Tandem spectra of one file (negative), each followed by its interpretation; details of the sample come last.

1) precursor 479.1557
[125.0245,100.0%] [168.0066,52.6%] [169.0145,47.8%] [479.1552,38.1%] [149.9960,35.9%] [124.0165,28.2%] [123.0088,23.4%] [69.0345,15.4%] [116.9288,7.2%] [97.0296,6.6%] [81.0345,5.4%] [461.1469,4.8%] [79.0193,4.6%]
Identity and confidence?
C23H27O11-; most likely C23H28O11 as [M-H]-. No structure assigned. Confidence 0.98. Retention 8.0 min. CE 60.
Assigned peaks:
  69.0345 C4H5O-
  79.0193 C5H3O-
  81.0345 C5H5O-
  97.0296 C5H5O2-
  124.0165 C6H4O3-•
  125.0245 C6H5O3-
  168.0066 C7H4O5-•
  169.0145 C7H5O5-
  461.1469 C23H25O10- (loss of H2O)
  479.1552 C23H27O11- precursor

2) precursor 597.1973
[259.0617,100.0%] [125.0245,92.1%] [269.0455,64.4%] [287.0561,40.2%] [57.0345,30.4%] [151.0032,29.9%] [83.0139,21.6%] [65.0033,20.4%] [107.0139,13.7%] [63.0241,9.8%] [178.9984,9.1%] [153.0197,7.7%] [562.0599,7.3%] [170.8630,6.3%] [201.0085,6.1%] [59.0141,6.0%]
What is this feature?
Formula C31H34O12 ([M-H]-), rings plus double bonds: 15. No structure assigned. Retention 8.1 min. CE 60.
Assigned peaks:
  57.0345 C3H5O-
  59.0141 C2H3O2-
  63.0241 C5H3-
  65.0033 C4HO-
  83.0139 C4H3O2-
  125.0245 C6H5O3-
  153.0197 C7H5O4-
  259.0617 C14H11O5-
  269.0455 C15H9O5-
  287.0561 C15H11O6-

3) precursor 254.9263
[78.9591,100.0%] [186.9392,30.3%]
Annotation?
Unassigned. Retention 8.1 min. CE 60.

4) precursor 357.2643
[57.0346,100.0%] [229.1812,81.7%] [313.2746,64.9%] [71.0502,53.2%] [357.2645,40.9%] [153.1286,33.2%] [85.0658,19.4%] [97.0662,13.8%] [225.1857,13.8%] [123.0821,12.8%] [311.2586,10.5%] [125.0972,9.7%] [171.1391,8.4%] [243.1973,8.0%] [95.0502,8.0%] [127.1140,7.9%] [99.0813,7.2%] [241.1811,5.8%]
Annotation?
Composition C20H37O5-; not identified further. Confidence 0.98. Retention 8.1 min. CE 60.
Assigned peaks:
  57.0346 C3H5O-
  71.0502 C4H7O-
  85.0658 C5H9O-
  95.0502 C6H7O-
  97.0662 C6H9O-
  99.0813 C6H11O-
  123.0821 C8H11O-
  125.0972 C8H13O-
  153.1286 C10H17O-
  171.1391 C10H19O2-
  225.1857 C14H25O2-
  229.1812 C13H25O3-
  241.1811 C14H25O3-
  243.1973 C14H27O3-
  311.2586 C19H35O3- (loss of CH2O2)
  313.2746 C19H37O3- (loss of CO2)
  357.2645 C20H37O5- precursor

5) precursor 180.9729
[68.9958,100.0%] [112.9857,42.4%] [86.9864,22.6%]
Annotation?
Unknown. Retention 8.2 min. CE 60.

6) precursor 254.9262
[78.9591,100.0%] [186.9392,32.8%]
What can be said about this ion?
Unassigned. Retention 8.2 min. CE 60.

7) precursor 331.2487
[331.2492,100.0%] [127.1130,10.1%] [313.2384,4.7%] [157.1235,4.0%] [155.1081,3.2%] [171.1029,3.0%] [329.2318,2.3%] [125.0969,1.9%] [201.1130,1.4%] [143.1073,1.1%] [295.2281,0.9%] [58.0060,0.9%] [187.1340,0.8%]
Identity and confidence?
Composition C18H35O5-; not identified further. Confidence 1.00. Retention 8.3 min. CE 60.
Assigned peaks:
  125.0969 C8H13O-
  127.1130 C8H15O-
  143.1073 C8H15O2-
  155.1081 C9H15O2-
  157.1235 C9H17O2-
  171.1029 C9H15O3-
  187.1340 C10H19O3-
  201.1130 C10H17O4-
  295.2281 C18H31O3- (loss of 2 H2O)
  313.2384 C18H33O4- (loss of H2O)
  331.2492 C18H35O5- precursor

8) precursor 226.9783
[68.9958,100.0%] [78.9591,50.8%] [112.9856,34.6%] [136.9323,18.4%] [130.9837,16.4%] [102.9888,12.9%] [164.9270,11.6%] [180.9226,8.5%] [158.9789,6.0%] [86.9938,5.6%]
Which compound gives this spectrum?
No annotation. Retention 8.4 min. CE 60.

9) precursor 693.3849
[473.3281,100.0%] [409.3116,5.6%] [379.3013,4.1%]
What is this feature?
Composition C37H57O12-; not identified further. Confidence 0.99. Retention 8.4 min. CE 60.
Assigned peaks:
  379.3013 C27H39O-
  409.3116 C28H41O2-
  473.3281 C29H45O5-

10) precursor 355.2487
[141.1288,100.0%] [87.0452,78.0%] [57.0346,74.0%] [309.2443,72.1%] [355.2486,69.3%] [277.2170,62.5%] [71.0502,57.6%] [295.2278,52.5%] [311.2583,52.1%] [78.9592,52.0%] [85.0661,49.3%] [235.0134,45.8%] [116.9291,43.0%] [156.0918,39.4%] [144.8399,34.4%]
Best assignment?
Composition C20H35O5-; not identified further. Confidence 0.97. Retention 8.4 min. CE 60.
Assigned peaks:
  57.0346 C3H5O-
  71.0502 C4H7O-
  85.0661 C5H9O-
  87.0452 C4H7O2-
  141.1288 C9H17O-
  277.2170 C18H29O2- (loss of C2H6O3)
  295.2278 C18H31O3- (loss of C2H4O2)
  309.2443 C19H33O3- (loss of CH2O2)
  355.2486 C20H35O5- precursor

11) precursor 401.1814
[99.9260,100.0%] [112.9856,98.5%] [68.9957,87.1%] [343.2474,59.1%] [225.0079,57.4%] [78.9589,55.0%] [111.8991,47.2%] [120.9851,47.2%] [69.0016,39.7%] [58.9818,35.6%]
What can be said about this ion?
Unassigned. Retention 8.4 min. CE 60.

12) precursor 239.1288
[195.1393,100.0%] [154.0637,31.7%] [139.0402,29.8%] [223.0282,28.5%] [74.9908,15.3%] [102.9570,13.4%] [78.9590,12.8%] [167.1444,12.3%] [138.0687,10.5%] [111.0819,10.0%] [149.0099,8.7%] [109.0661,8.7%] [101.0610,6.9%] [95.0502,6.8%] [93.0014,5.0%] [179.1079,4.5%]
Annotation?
C13H19O4-; most likely C13H20O4 as [M-H]-. No structure assigned. Confidence 0.93. Retention 8.5 min. CE 60.
Assigned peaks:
  95.0502 C6H7O-
  101.0610 C5H9O2-
  109.0661 C7H9O-
  111.0819 C7H11O-
  138.0687 C8H10O2-•
  139.0402 C7H7O3-
  154.0637 C8H10O3-•
  167.1444 C11H19O- (loss of C2O3)
  179.1079 C11H15O2- (loss of C2H4O2)
  195.1393 C12H19O2- (loss of CO2)
Ranked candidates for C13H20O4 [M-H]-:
  CC(C)CC(=O)C1=C(O)C(CC(C)C)OC1=O 0.07
  CC(C)(C)C(=O)C1(O)OC(=O)C=C1C(C)(C)C (in silico) 0.07
  something else 0.86

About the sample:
Sample origin: Quercus ilex
MS platform: Thermo Q Exactive Orbitrap
Run details: material: leaf; treatment: combined stress (P. cinnamomi inoculation plus drought); method: negative mode; time: day 12; chromatography: Reversed phase; ACQUITY UPLC BEH C18 (100 x 2.1mm,1.7um)
Project: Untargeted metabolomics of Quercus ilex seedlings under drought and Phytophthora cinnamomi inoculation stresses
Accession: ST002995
